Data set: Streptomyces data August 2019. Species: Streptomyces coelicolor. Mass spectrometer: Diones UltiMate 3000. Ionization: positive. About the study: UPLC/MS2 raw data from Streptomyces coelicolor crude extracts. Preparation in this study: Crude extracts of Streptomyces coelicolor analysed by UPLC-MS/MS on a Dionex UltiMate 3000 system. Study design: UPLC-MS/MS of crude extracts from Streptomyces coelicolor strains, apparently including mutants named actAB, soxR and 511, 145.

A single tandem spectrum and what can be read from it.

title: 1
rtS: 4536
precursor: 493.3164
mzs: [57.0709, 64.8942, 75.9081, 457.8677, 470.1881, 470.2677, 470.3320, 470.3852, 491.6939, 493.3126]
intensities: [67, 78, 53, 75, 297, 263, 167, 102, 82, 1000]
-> Not annotated.
